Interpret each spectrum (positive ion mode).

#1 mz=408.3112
- 96.0451/25 (C5H6NO+)
- 108.0450/444 (C6H6NO+)
- 126.0553/117 (C6H8NO2+)
- 149.0961/61 (C10H13O+)
- 355.2638/23 (C24H35O2+)
- 408.3115/999 (C24H42NO4+ precursor)
Ion formula C24H42NO4+; adduct and structure open. Elutes at 9.2 min.

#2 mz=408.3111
- 96.0454/23 (C5H6NO+)
- 108.0450/383 (C6H6NO+)
- 124.0397/17 (C6H6NO2+)
- 149.0965/121 (C10H13O+)
- 168.8891/17
- 355.2641/21 (C24H35O2+)
- 408.3117/999 (C24H42NO4+ precursor)
Ion formula C24H42NO4+; adduct and structure open. Elutes at 9.3 min.

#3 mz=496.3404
- 86.0971/154 (C5H12N+)
- 104.1075/835 (C5H14NO+)
- 125.0002/73 (C2H6O4P+)
- 184.0736/999 (C5H15NO4P+)
- 478.3299/117 (C24H49NO6P+)
- 496.3411/228 (C24H51NO7P+ precursor)
LPC 16:0, C24H50NO7P, [M+H]+; lysophosphatidylcholine by its class-specific fragments. Branching and the place of the chain on the backbone are not determined. Elutes at 9.5 min.

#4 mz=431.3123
- 83.0862/46 (C6H11+)
- 90.9773/222
- 97.1021/41 (C7H13+)
- 106.0504/465 (C3H8NO3+)
- 116.0347/177 (C4H6NO3+)
- 145.0610/999 (C5H9N2O3+)
- 158.9644/150
- 163.0717/102 (C5H11N2O4+)
- 187.0712/51 (C7H11N2O4+)
- 226.9517/157
- 233.2272/41 (C17H29+)
- 251.2372/148 (C17H31O+)
- 280.2634/154 (C18H34NO+)
- 298.2742/179 (C18H36NO2+)
- 326.2694/296 (C19H36NO3+)
- 395.2910/152 (C22H39N2O4+)
- 413.3021/341 (C22H41N2O5+)
C22H43N2O6+; most likely C22H42N2O6 as [M+H]+. No structure assigned. Class: Carboxylic acids and derivatives. Elutes at 9.5 min.
Chance of each structure for C22H42N2O6 [M+H]+: N-3-hydroxy-13-methyl-hexadecanoyl glycyl-serine, CC(C)CCCCCCCCCCCC(O)CC(=O)NCC(=O)NC(CO)C(=O)O: 0.30; CCCCCCCCCCCCCCC(O)CC(=O)NCC(=O)NC(CO)C(=O)O (in silico): 0.03; CCCC(C)CCCCCCCCCC(O)CC(=O)NCC(=O)NC(CO)C(=O)O: 0.03; none of these: 0.64

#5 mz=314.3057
- 81.0707/27 (C6H9+)
- 83.0862/38 (C6H11+)
- 86.0608/18 (C4H8NO+)
- 95.0863/47 (C7H11+)
- 97.1018/27 (C7H13+)
- 109.1015/28 (C8H13+)
- 111.1171/16 (C8H15+)
- 254.2849/31 (C17H36N+)
- 266.2845/23 (C18H36N+)
- 268.2993/75
- 278.2853/40 (C19H36N+)
- 284.2951/378 (C18H38NO+)
- 296.2951/270 (C19H38NO+)
- 314.3058/999 (C19H40NO2+ precursor)
Ion formula C19H40NO2+; adduct and structure open. Elutes at 9.6 min.
Chance of each structure for C19H39NO2 [M+H]+: 2-amino-1-hydroxynonadecan-3-one, CCCCCCCCCCCCCCCCC(=O)C(N)CO: 0.21; none of these: 0.79

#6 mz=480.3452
- 86.0971/437 (C5H12N+)
- 104.1076/983 (C5H14NO+)
- 125.0002/244 (C2H6O4P+)
- 181.0264/210 (C5H10O5P+)
- 184.0736/339 (C5H15NO4P+)
- 240.0997/144 (C8H19NO5P+)
- 480.3459/999 (C24H51NO6P+ precursor)
Ion formula C24H51NO6P+; adduct and structure open. Class: Glycerophospholipids. Elutes at 9.6 min.

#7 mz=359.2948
- 81.0706/532 (C6H9+)
- 93.0705/207 (C7H9+)
- 95.0862/631 (C7H11+)
- 107.0861/328 (C8H11+)
- 109.1017/412 (C8H13+)
- 121.1016/498 (C9H13+)
- 123.1172/181 (C9H15+)
- 133.1014/139 (C10H13+)
- 135.1171/777 (C10H15+)
- 149.1327/620 (C11H17+)
- 163.1483/360 (C12H19+)
- 177.1277/147 (C12H17O+)
- 177.1640/200 (C13H21+)
- 181.1224/136 (C11H17O2+)
- 189.1641/155 (C14H21+)
- 195.1382/299 (C12H19O2+)
- 203.1797/123 (C15H23+)
- 235.1695/125 (C15H23O2+)
- 249.1853/220 (C16H25O2+)
- 323.2737/200 (C24H35+)
- 341.2846/191 (C24H37O+)
- 359.2948/999 (C24H39O2+ precursor)
Ion formula C24H39O2+; adduct and structure open. Class: Steroids and steroid derivatives. Elutes at 9.7 min.

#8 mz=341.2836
- 81.0706/111 (C6H9+)
- 85.0652/82 (C5H9O+)
- 95.0860/149 (C7H11+)
- 107.0864/72 (C8H11+)
- 109.1018/107 (C8H13+)
- 121.1018/94 (C9H13+)
- 135.1170/140 (C10H15+)
- 145.1021/78 (C11H13+)
- 147.1177/78 (C11H15+)
- 149.1336/76 (C11H17+)
- 159.1173/125 (C12H15+)
- 163.1490/69 (C12H19+)
- 173.1326/87 (C13H17+)
- 175.1493/73 (C13H19+)
- 187.1486/97 (C14H19+)
- 201.1651/75 (C15H21+)
- 213.1637/159 (C16H21+)
- 227.1800/122 (C17H23+)
- 241.1956/88 (C18H25+)
- 267.2127/78 (C20H27+)
- 323.2739/999 (C24H35+)
- 341.2860/701 (C24H37O+ precursor)
Best ion formula, uncertain: C24H37O+. Elutes at 9.8 min.

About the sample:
Species: Mus musculus
Acquired on: Q Exactive
Sample: extract: methanol-water (4:1); health: healthy; material: feces; method: C18 reverse phase, positive ESI, Q Exactive; treatment: iron-deficient diet; time: day 96
Project: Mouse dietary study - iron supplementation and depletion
